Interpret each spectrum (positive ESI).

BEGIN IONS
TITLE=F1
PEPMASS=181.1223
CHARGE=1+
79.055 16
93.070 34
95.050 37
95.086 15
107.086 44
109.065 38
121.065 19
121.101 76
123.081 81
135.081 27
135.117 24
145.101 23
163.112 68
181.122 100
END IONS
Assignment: Composition C11H17O2+; not identified further. Estimated probability 1.00. Eluted at 5.8 min.
Peak assignments: 79.055 C6H7+ | 93.070 C7H9+ (C4H8O2 lost) | 95.050 C6H7O+ (C5H10O lost) | 95.086 C7H11+ (C4H6O2 lost) | 107.086 C8H11+ (C3H6O2 lost) | 109.065 C7H9O+ (C4H8O lost) | 121.065 C8H9O+ (C3H8O lost) | 135.117 C10H15+ (CH2O2 lost) | 145.101 C11H13+ (2 H2O lost) | 163.112 C11H15O+ (H2O lost) | 181.122 C11H17O2+ (precursor)

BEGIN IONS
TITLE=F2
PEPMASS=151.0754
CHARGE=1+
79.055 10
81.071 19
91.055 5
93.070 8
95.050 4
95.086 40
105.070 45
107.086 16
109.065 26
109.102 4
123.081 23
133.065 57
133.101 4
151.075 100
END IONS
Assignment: Composition C9H11O2+; not identified further. Estimated probability 1.00. Eluted at 5.8 min.
Peak assignments: 79.055 C6H7+ (C3H4O2 lost) | 81.071 C6H9+ (C3H2O2 lost) | 91.055 C7H7+ (C2H4O2 lost) | 93.070 C7H9+ (C2H2O2 lost) | 95.050 C6H7O+ (C3H4O lost) | 95.086 C7H11+ (C2O2 lost) | 105.070 C8H9+ (CH2O2 lost) | 107.086 C8H11+ (CO2 lost) | 109.065 C7H9O+ (C2H2O lost) | 133.065 C9H9O+ (H2O lost) | 151.075 C9H11O2+ (precursor)

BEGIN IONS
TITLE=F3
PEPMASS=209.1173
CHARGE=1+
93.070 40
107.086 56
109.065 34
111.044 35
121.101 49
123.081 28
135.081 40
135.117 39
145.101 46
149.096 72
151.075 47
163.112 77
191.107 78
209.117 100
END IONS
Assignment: Composition C12H17O3+; not identified further. Estimated probability 0.99. Eluted at 5.8 min.
Peak assignments: 93.070 C7H9+ | 107.086 C8H11+ | 109.065 C7H9O+ | 111.044 C6H7O2+ (C6H10O lost) | 135.117 C10H15+ (C2H2O3 lost) | 145.101 C11H13+ (CH2O2 + H2O lost) | 149.096 C10H13O+ (C2H4O2 lost) | 151.075 C9H11O2+ (C3H6O lost) | 163.112 C11H15O+ (CH2O2 lost) | 191.107 C12H15O2+ (H2O lost) | 209.117 C12H17O3+ (precursor)

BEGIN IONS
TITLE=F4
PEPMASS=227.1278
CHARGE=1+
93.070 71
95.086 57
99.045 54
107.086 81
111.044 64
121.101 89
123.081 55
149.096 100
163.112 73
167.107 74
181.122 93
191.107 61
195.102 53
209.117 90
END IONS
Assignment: Likely formula C12H18O4 ([M+H]+, ion C12H19O4+). Estimated probability 0.93. Eluted at 5.8 min.
Peak assignments: 93.070 C7H9+ | 95.086 C7H11+ | 99.045 C5H7O2+ | 107.086 C8H11+ | 111.044 C6H7O2+ | 149.096 C10H13O+ (C2H6O3 lost) | 163.112 C11H15O+ (CH2O2 + H2O lost) | 167.107 C10H15O2+ (C2H4O2 lost) | 181.122 C11H17O2+ (CH2O2 lost) | 191.107 C12H15O2+ (2 H2O lost) | 195.102 C11H15O3+ (CH4O lost) | 209.117 C12H17O3+ (H2O lost)

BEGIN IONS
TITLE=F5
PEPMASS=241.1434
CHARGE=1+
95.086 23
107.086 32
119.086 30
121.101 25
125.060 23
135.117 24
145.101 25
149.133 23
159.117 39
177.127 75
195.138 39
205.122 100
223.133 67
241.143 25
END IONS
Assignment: Composition C13H21O4+; not identified further. Estimated probability 1.00. Eluted at 5.8 min.
Peak assignments: 95.086 C7H11+ | 107.086 C8H11+ | 119.086 C9H11+ | 125.060 C7H9O2+ | 135.117 C10H15+ | 145.101 C11H13+ (C2H8O4 lost) | 149.133 C11H17+ (C2H4O4 lost) | 159.117 C12H15+ (CH6O4 lost) | 177.127 C12H17O+ (CH2O2 + H2O lost) | 195.138 C12H19O2+ (CH2O2 lost) | 205.122 C13H17O2+ (2 H2O lost) | 223.133 C13H19O3+ (H2O lost) | 241.143 C13H21O4+ (precursor)

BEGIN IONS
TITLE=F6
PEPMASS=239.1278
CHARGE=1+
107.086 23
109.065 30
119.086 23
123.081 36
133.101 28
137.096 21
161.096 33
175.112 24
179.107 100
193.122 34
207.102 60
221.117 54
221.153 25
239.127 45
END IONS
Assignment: Composition C13H19O4+; not identified further. Estimated probability 1.00. Eluted at 5.8 min.
Peak assignments: 107.086 C8H11+ | 109.065 C7H9O+ | 119.086 C9H11+ | 161.096 C11H13O+ (C2H6O3 lost) | 175.112 C12H15O+ (CH2O2 + H2O lost) | 179.107 C11H15O2+ (C2H4O2 lost) | 193.122 C12H17O2+ (CH2O2 lost) | 207.102 C12H15O3+ (CH4O lost) | 221.117 C13H17O3+ (H2O lost) | 239.127 C13H19O4+ (precursor)

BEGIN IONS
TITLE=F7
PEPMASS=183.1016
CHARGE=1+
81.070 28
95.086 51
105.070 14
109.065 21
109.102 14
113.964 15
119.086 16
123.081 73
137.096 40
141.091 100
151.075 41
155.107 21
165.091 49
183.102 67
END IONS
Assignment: Composition C10H15O3+; not identified further. Estimated probability 1.00. Eluted at 5.9 min.
Peak assignments: 81.070 C6H9+ | 95.086 C7H11+ (C3H4O3 lost) | 105.070 C8H9+ (C2H6O3 lost) | 109.065 C7H9O+ (C3H6O2 lost) | 109.102 C8H13+ (C2H2O3 lost) | 119.086 C9H11+ (CH2O2 + H2O lost) | 141.091 C8H13O2+ (C2H2O lost) | 151.075 C9H11O2+ (CH4O lost) | 155.107 C9H15O2+ (CO lost) | 165.091 C10H13O2+ (H2O lost) | 183.102 C10H15O3+ (precursor)

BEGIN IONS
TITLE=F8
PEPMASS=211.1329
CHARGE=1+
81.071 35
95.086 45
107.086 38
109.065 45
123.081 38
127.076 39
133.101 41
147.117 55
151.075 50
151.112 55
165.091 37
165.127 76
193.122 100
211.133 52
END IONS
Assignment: Likely formula C12H18O3 ([M+H]+, ion C12H19O3+). Estimated probability 0.82. Eluted at 5.9 min.
Peak assignments: 81.071 C6H9+ | 95.086 C7H11+ | 107.086 C8H11+ | 109.065 C7H9O+ | 127.076 C7H11O2+ (C5H8O lost) | 147.117 C11H15+ (CH2O2 + H2O lost) | 151.075 C9H11O2+ (C3H8O lost) | 151.112 C10H15O+ (C2H4O2 lost) | 165.091 C10H13O2+ (C2H6O lost) | 165.127 C11H17O+ (CH2O2 lost) | 193.122 C12H17O2+ (H2O lost) | 211.133 C12H19O3+ (precursor)

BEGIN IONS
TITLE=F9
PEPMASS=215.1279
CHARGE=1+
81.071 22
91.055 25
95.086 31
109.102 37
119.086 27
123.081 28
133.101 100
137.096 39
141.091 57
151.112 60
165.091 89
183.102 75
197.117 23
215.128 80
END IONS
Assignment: Composition C11H19O4+; not identified further. Estimated probability 1.00. Eluted at 5.9 min.
Peak assignments: 81.071 C6H9+ | 91.055 C7H7+ | 95.086 C7H11+ | 109.102 C8H13+ | 119.086 C9H11+ (C2H8O4 lost) | 141.091 C8H13O2+ (C3H6O2 lost) | 151.112 C10H15O+ (CH2O2 + H2O lost) | 165.091 C10H13O2+ (CH6O2 lost) | 183.102 C10H15O3+ (CH4O lost) | 197.117 C11H17O3+ (H2O lost) | 215.128 C11H19O4+ (precursor)

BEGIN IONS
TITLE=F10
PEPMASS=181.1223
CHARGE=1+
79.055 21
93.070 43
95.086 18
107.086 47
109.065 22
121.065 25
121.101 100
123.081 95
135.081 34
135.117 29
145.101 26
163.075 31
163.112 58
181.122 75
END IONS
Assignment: Composition C11H17O2+; not identified further. Estimated probability 1.00. Eluted at 5.9 min.
Peak assignments: 79.055 C6H7+ | 93.070 C7H9+ (C4H8O2 lost) | 95.086 C7H11+ (C4H6O2 lost) | 107.086 C8H11+ (C3H6O2 lost) | 109.065 C7H9O+ (C4H8O lost) | 121.065 C8H9O+ (C3H8O lost) | 135.117 C10H15+ (CH2O2 lost) | 145.101 C11H13+ (2 H2O lost) | 163.112 C11H15O+ (H2O lost) | 181.122 C11H17O2+ (precursor)

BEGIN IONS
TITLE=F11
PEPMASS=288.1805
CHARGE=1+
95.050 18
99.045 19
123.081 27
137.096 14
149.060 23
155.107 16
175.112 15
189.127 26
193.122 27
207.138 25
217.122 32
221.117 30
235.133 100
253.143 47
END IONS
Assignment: Likely formula C14H22O5 ([M+NH4]+, ion C14H26NO5+). Estimated probability 0.94. Eluted at 5.9 min.
Peak assignments: 95.050 C6H7O+ | 99.045 C5H7O2+ | 149.060 C9H9O2+ | 155.107 C9H15O2+ | 175.112 C12H15O+ | 189.127 C13H17O+ (CH9NO4 lost) | 193.122 C12H17O2+ (C2H9NO3 lost) | 207.138 C13H19O2+ (CH7NO3 lost) | 217.122 C14H17O2+ (H9NO3 lost) | 221.117 C13H17O3+ (CH9NO2 lost) | 235.133 C14H19O3+ (2 H2O + NH3 lost) | 253.143 C14H21O4+ (H2O + NH3 lost)

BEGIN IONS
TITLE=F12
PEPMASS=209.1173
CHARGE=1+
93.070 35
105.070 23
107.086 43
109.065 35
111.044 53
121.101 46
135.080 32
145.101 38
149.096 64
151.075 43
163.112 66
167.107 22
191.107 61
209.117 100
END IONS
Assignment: Composition C12H17O3+; not identified further. Estimated probability 1.00. Eluted at 5.9 min.
Peak assignments: 93.070 C7H9+ | 105.070 C8H9+ | 107.086 C8H11+ | 109.065 C7H9O+ | 111.044 C6H7O2+ (C6H10O lost) | 145.101 C11H13+ (CH2O2 + H2O lost) | 149.096 C10H13O+ (C2H4O2 lost) | 151.075 C9H11O2+ (C3H6O lost) | 163.112 C11H15O+ (CH2O2 lost) | 167.107 C10H15O2+ (C2H2O lost) | 191.107 C12H15O2+ (H2O lost) | 209.117 C12H17O3+ (precursor)

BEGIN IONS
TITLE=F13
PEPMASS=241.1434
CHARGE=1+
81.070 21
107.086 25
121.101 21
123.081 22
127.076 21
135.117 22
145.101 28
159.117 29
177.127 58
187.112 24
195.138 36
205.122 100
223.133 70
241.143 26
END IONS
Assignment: Composition C13H21O4+; not identified further. Estimated probability 1.00. Eluted at 5.9 min.
Peak assignments: 81.070 C6H9+ | 107.086 C8H11+ | 127.076 C7H11O2+ | 135.117 C10H15+ | 145.101 C11H13+ (C2H8O4 lost) | 159.117 C12H15+ (CH6O4 lost) | 177.127 C12H17O+ (CH2O2 + H2O lost) | 187.112 C13H15O+ (3 H2O lost) | 195.138 C12H19O2+ (CH2O2 lost) | 205.122 C13H17O2+ (2 H2O lost) | 223.133 C13H19O3+ (H2O lost) | 241.143 C13H21O4+ (precursor)

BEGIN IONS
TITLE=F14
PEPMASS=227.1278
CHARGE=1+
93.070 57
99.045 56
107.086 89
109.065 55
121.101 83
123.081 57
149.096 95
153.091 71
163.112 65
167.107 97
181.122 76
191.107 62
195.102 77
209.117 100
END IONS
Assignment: Likely formula C12H18O4 ([M+H]+, ion C12H19O4+). Estimated probability 0.91. Eluted at 5.9 min.
Peak assignments: 93.070 C7H9+ | 99.045 C5H7O2+ | 107.086 C8H11+ | 109.065 C7H9O+ | 149.096 C10H13O+ (C2H6O3 lost) | 153.091 C9H13O2+ (C3H6O2 lost) | 163.112 C11H15O+ (CH2O2 + H2O lost) | 167.107 C10H15O2+ (C2H4O2 lost) | 181.122 C11H17O2+ (CH2O2 lost) | 191.107 C12H15O2+ (2 H2O lost) | 195.102 C11H15O3+ (CH4O lost) | 209.117 C12H17O3+ (H2O lost)

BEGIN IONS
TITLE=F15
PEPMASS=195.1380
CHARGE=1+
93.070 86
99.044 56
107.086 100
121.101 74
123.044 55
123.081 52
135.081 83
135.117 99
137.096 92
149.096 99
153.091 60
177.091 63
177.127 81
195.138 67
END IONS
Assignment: Composition C12H19O2+; not identified further. Estimated probability 1.00. Eluted at 5.9 min.
Peak assignments: 93.070 C7H9+ | 99.044 C5H7O2+ (C7H12 lost) | 107.086 C8H11+ (C4H8O2 lost) | 123.044 C7H7O2+ (C5H12 lost) | 135.117 C10H15+ (C2H4O2 lost) | 149.096 C10H13O+ (C2H6O lost) | 153.091 C9H13O2+ (C3H6 lost) | 177.127 C12H17O+ (H2O lost) | 195.138 C12H19O2+ (precursor)

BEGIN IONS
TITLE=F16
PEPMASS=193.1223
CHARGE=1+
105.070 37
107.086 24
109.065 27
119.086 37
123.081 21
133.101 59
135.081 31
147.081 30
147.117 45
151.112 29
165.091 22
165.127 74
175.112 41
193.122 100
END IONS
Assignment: Composition C12H17O2+; not identified further. Estimated probability 1.00. Eluted at 6.0 min.
Peak assignments: 105.070 C8H9+ (C4H8O2 lost) | 107.086 C8H11+ (C4H6O2 lost) | 109.065 C7H9O+ (C5H8O lost) | 119.086 C9H11+ (C3H6O2 lost) | 147.081 C10H11O+ (C2H6O lost) | 147.117 C11H15+ (CH2O2 lost) | 151.112 C10H15O+ (C2H2O lost) | 165.091 C10H13O2+ (C2H4 lost) | 165.127 C11H17O+ (CO lost) | 175.112 C12H15O+ (H2O lost) | 193.122 C12H17O2+ (precursor)

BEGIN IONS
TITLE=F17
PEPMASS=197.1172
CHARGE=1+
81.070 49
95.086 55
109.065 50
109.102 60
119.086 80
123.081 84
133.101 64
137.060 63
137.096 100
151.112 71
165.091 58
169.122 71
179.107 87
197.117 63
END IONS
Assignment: Composition C11H17O3+; not identified further. Estimated probability 1.00. Eluted at 6.0 min.
Peak assignments: 81.070 C6H9+ | 95.086 C7H11+ | 109.065 C7H9O+ (C4H8O2 lost) | 109.102 C8H13+ (C3H4O3 lost) | 119.086 C9H11+ (C2H6O3 lost) | 137.060 C8H9O2+ (C3H8O lost) | 151.112 C10H15O+ (CH2O2 lost) | 165.091 C10H13O2+ (CH4O lost) | 169.122 C10H17O2+ (CO lost) | 179.107 C11H15O2+ (H2O lost) | 197.117 C11H17O3+ (precursor)

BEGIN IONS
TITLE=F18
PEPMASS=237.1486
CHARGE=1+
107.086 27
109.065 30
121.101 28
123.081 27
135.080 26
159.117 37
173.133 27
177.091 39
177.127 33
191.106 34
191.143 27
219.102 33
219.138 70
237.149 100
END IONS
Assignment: Composition C14H21O3+; not identified further. Estimated probability 1.00. Eluted at 6.0 min.
Peak assignments: 107.086 C8H11+ | 109.065 C7H9O+ | 159.117 C12H15+ (C2H6O3 lost) | 173.133 C13H17+ (CH2O2 + H2O lost) | 177.091 C11H13O2+ (C3H8O lost) | 177.127 C12H17O+ (C2H4O2 lost) | 191.106 C12H15O2+ (C2H6O lost) | 191.143 C13H19O+ (CH2O2 lost) | 219.138 C14H19O2+ (H2O lost) | 237.149 C14H21O3+ (precursor)

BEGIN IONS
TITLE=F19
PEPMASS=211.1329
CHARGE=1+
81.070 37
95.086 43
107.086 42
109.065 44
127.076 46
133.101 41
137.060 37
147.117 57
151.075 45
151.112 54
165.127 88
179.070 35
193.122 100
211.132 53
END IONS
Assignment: Likely formula C12H18O3 ([M+H]+, ion C12H19O3+). Estimated probability 0.82. Eluted at 6.0 min.
Peak assignments: 81.070 C6H9+ | 95.086 C7H11+ | 107.086 C8H11+ | 109.065 C7H9O+ | 127.076 C7H11O2+ (C5H8O lost) | 137.060 C8H9O2+ (C4H10O lost) | 147.117 C11H15+ (CH2O2 + H2O lost) | 151.075 C9H11O2+ (C3H8O lost) | 151.112 C10H15O+ (C2H4O2 lost) | 165.127 C11H17O+ (CH2O2 lost) | 193.122 C12H17O2+ (H2O lost) | 211.132 C12H19O3+ (precursor)

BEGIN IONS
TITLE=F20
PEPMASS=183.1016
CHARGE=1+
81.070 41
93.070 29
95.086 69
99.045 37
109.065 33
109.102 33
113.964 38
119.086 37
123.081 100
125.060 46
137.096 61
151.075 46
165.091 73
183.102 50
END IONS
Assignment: Composition C10H15O3+; not identified further. Estimated probability 0.99. Eluted at 6.0 min.
Peak assignments: 81.070 C6H9+ | 93.070 C7H9+ (C3H6O3 lost) | 95.086 C7H11+ (C3H4O3 lost) | 99.045 C5H7O2+ (C5H8O lost) | 109.065 C7H9O+ (C3H6O2 lost) | 109.102 C8H13+ (C2H2O3 lost) | 119.086 C9H11+ (CH2O2 + H2O lost) | 125.060 C7H9O2+ (C3H6O lost) | 151.075 C9H11O2+ (CH4O lost) | 165.091 C10H13O2+ (H2O lost) | 183.102 C10H15O3+ (precursor)

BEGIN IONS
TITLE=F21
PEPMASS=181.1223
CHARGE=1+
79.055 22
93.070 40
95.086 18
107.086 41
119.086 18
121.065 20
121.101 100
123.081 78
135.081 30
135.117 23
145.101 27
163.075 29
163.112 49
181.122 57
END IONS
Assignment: Composition C11H17O2+; not identified further. Estimated probability 1.00. Eluted at 6.0 min.
Peak assignments: 79.055 C6H7+ | 93.070 C7H9+ (C4H8O2 lost) | 95.086 C7H11+ (C4H6O2 lost) | 107.086 C8H11+ (C3H6O2 lost) | 119.086 C9H11+ (C2H6O2 lost) | 121.065 C8H9O+ (C3H8O lost) | 135.117 C10H15+ (CH2O2 lost) | 145.101 C11H13+ (2 H2O lost) | 163.112 C11H15O+ (H2O lost) | 181.122 C11H17O2+ (precursor)

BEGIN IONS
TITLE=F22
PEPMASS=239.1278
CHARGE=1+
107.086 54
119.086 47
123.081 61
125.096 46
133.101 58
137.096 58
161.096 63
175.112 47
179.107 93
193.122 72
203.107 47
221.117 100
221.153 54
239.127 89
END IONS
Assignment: Likely formula C13H18O4 ([M+H]+, ion C13H19O4+). Estimated probability 0.82. Eluted at 6.0 min.
Peak assignments: 107.086 C8H11+ | 119.086 C9H11+ | 125.096 C8H13O+ | 161.096 C11H13O+ (C2H6O3 lost) | 175.112 C12H15O+ (CH2O2 + H2O lost) | 179.107 C11H15O2+ (C2H4O2 lost) | 193.122 C12H17O2+ (CH2O2 lost) | 203.107 C13H15O2+ (2 H2O lost) | 221.117 C13H17O3+ (H2O lost) | 239.127 C13H19O4+ (precursor)

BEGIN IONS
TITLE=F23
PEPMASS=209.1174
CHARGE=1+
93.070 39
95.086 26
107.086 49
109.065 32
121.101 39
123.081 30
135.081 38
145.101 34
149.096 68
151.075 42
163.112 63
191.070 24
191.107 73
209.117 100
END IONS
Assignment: Composition C12H17O3+; not identified further. Estimated probability 0.99. Eluted at 6.0 min.
Peak assignments: 93.070 C7H9+ | 95.086 C7H11+ | 107.086 C8H11+ | 109.065 C7H9O+ | 145.101 C11H13+ (CH2O2 + H2O lost) | 149.096 C10H13O+ (C2H4O2 lost) | 151.075 C9H11O2+ (C3H6O lost) | 163.112 C11H15O+ (CH2O2 lost) | 191.107 C12H15O2+ (H2O lost) | 209.117 C12H17O3+ (precursor)

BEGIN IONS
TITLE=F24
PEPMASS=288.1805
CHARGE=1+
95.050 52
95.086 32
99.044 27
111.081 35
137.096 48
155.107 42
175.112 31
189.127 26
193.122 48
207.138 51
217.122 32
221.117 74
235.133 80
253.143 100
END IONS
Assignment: Composition C14H26NO5+; not identified further. Estimated probability 1.00. Eluted at 6.0 min.
Peak assignments: 95.050 C6H7O+ | 95.086 C7H11+ | 99.044 C5H7O2+ | 111.081 C7H11O+ | 155.107 C9H15O2+ | 175.112 C12H15O+ | 189.127 C13H17O+ (CH9NO4 lost) | 193.122 C12H17O2+ (C2H9NO3 lost) | 207.138 C13H19O2+ (CH7NO3 lost) | 217.122 C14H17O2+ (H9NO3 lost) | 221.117 C13H17O3+ (CH9NO2 lost) | 235.133 C14H19O3+ (2 H2O + NH3 lost) | 253.143 C14H21O4+ (H2O + NH3 lost)

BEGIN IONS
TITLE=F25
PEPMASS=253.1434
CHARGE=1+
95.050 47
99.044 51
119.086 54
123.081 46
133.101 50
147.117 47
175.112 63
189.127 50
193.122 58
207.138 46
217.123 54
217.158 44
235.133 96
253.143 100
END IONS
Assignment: Composition C14H21O4+; not identified further. Estimated probability 1.00. Eluted at 6.0 min.
Peak assignments: 95.050 C6H7O+ | 99.044 C5H7O2+ | 119.086 C9H11+ | 147.117 C11H15+ | 175.112 C12H15O+ (C2H6O3 lost) | 189.127 C13H17O+ (CH2O2 + H2O lost) | 193.122 C12H17O2+ (C2H4O2 lost) | 207.138 C13H19O2+ (CH2O2 lost) | 217.123 C14H17O2+ (2 H2O lost) | 235.133 C14H19O3+ (H2O lost) | 253.143 C14H21O4+ (precursor)

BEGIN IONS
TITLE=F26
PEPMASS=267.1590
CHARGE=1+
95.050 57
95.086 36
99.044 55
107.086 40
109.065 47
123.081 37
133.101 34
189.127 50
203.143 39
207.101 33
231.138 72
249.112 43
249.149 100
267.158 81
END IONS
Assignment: Composition C15H23O4+; not identified further. Estimated probability 1.00. Eluted at 6.0 min.
Peak assignments: 95.050 C6H7O+ | 95.086 C7H11+ | 99.044 C5H7O2+ | 107.086 C8H11+ | 109.065 C7H9O+ | 189.127 C13H17O+ (C2H6O3 lost) | 203.143 C14H19O+ (CH2O2 + H2O lost) | 207.101 C12H15O3+ (C3H8O lost) | 231.138 C15H19O2+ (2 H2O lost) | 249.149 C15H21O3+ (H2O lost) | 267.158 C15H23O4+ (precursor)

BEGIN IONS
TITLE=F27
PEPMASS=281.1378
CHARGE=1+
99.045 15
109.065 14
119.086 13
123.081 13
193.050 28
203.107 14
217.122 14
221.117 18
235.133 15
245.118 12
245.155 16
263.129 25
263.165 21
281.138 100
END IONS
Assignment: Composition C15H21O5+; not identified further. Estimated probability 1.00. Eluted at 6.1 min.
Peak assignments: 99.045 C5H7O2+ | 109.065 C7H9O+ | 119.086 C9H11+ | 193.050 C10H9O4+ (C5H12O lost) | 203.107 C13H15O2+ (C2H6O3 lost) | 217.122 C14H17O2+ (CH2O2 + H2O lost) | 221.117 C13H17O3+ (C2H4O2 lost) | 235.133 C14H19O3+ (CH2O2 lost) | 245.118 C15H17O3+ (2 H2O lost) | 263.129 C15H19O4+ (H2O lost) | 281.138 C15H21O5+ (precursor)

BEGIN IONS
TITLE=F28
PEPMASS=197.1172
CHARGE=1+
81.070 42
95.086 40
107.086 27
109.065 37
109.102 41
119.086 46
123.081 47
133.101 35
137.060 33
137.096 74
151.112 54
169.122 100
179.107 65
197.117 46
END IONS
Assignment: Composition C11H17O3+; not identified further. Estimated probability 1.00. Eluted at 6.1 min.
Peak assignments: 81.070 C6H9+ | 95.086 C7H11+ | 107.086 C8H11+ (C3H6O3 lost) | 109.065 C7H9O+ (C4H8O2 lost) | 109.102 C8H13+ (C3H4O3 lost) | 119.086 C9H11+ (C2H6O3 lost) | 137.060 C8H9O2+ (C3H8O lost) | 151.112 C10H15O+ (CH2O2 lost) | 169.122 C10H17O2+ (CO lost) | 179.107 C11H15O2+ (H2O lost) | 197.117 C11H17O3+ (precursor)

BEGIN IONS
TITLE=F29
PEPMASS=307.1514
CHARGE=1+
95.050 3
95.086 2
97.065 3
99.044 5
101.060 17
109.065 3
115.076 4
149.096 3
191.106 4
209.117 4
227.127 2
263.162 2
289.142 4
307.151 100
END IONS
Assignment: Likely formula C15H24O5 ([M+Na]+, ion C15H24NaO5+). Estimated probability 0.92. Eluted at 6.1 min.
Peak assignments: 95.050 C6H7O+ | 95.086 C7H11+ | 97.065 C6H9O+ | 99.044 C5H7O2+ | 101.060 C5H9O2+ | 109.065 C7H9O+ | 115.076 C6H11O2+ | 149.096 C10H13O+ | 191.106 C12H15O2+ | 209.117 C12H17O3+ (C3H7NaO2 lost) | 263.162 C14H24NaO3+ (CO2 lost) | 289.142 C15H22NaO4+ (H2O lost) | 307.151 C15H24NaO5+ (precursor)

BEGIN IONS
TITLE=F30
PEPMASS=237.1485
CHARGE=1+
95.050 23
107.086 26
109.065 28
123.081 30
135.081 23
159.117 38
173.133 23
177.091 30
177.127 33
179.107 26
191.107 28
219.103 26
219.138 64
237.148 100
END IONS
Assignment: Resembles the [M+H-2H2O]+ spectrum of Dihydroartemisinin (CC1CCC2C(C)C(O)OC3OC4(C)CCC1C32OO4, m/z 249.1485); the precursor differs by -C. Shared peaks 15, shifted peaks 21. Ion formula C14H21O3+. The link is tentative. Eluted at 6.1 min.
Peak assignments: 95.050 C6H7O+ | 107.086 C8H11+ | 109.065 C7H9O+ | 159.117 C12H15+ (C2H6O3 lost) | 173.133 C13H17+ (CH2O2 + H2O lost) | 177.127 C12H17O+ (C2H4O2 lost) | 179.107 C11H15O2+ (C3H6O lost) | 191.107 C12H15O2+ (C2H6O lost) | 219.138 C14H19O2+ (H2O lost) | 237.148 C14H21O3+ (precursor)

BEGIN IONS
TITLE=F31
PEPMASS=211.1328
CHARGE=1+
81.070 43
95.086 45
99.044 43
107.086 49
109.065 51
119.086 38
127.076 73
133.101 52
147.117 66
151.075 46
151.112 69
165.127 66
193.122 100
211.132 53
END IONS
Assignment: Likely formula C12H18O3 ([M+H]+, ion C12H19O3+). Estimated probability 0.82. Eluted at 6.1 min.
Peak assignments: 81.070 C6H9+ | 95.086 C7H11+ | 99.044 C5H7O2+ | 107.086 C8H11+ | 109.065 C7H9O+ | 119.086 C9H11+ (C3H8O3 lost) | 127.076 C7H11O2+ (C5H8O lost) | 147.117 C11H15+ (CH2O2 + H2O lost) | 151.075 C9H11O2+ (C3H8O lost) | 151.112 C10H15O+ (C2H4O2 lost) | 165.127 C11H17O+ (CH2O2 lost) | 193.122 C12H17O2+ (H2O lost) | 211.132 C12H19O3+ (precursor)

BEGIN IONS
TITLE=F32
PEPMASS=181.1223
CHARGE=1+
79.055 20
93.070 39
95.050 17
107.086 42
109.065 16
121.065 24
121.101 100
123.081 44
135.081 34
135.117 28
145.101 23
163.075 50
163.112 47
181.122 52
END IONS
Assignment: Composition C11H17O2+; not identified further. Estimated probability 1.00. Eluted at 6.1 min.
Peak assignments: 79.055 C6H7+ | 93.070 C7H9+ (C4H8O2 lost) | 95.050 C6H7O+ (C5H10O lost) | 107.086 C8H11+ (C3H6O2 lost) | 109.065 C7H9O+ (C4H8O lost) | 121.065 C8H9O+ (C3H8O lost) | 135.117 C10H15+ (CH2O2 lost) | 145.101 C11H13+ (2 H2O lost) | 163.112 C11H15O+ (H2O lost) | 181.122 C11H17O2+ (precursor)

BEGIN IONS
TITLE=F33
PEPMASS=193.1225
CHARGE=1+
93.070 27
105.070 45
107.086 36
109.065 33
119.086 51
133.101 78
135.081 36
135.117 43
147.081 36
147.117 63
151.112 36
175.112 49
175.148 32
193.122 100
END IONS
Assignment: Composition C12H17O2+; not identified further. Estimated probability 1.00. Eluted at 6.1 min.
Peak assignments: 93.070 C7H9+ | 105.070 C8H9+ (C4H8O2 lost) | 107.086 C8H11+ (C4H6O2 lost) | 109.065 C7H9O+ (C5H8O lost) | 119.086 C9H11+ (C3H6O2 lost) | 135.117 C10H15+ (C2H2O2 lost) | 147.081 C10H11O+ (C2H6O lost) | 147.117 C11H15+ (CH2O2 lost) | 151.112 C10H15O+ (C2H2O lost) | 175.112 C12H15O+ (H2O lost) | 193.122 C12H17O2+ (precursor)

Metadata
Study organism: Lingulodinium
Instrument: Q Exactive
Preparation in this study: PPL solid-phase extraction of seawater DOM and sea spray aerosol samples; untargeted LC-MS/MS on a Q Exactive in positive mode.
Method: positive mode
Material: sea spray aerosol (PPL extracted)
Setting: coastal pier, red tide bloom
Study: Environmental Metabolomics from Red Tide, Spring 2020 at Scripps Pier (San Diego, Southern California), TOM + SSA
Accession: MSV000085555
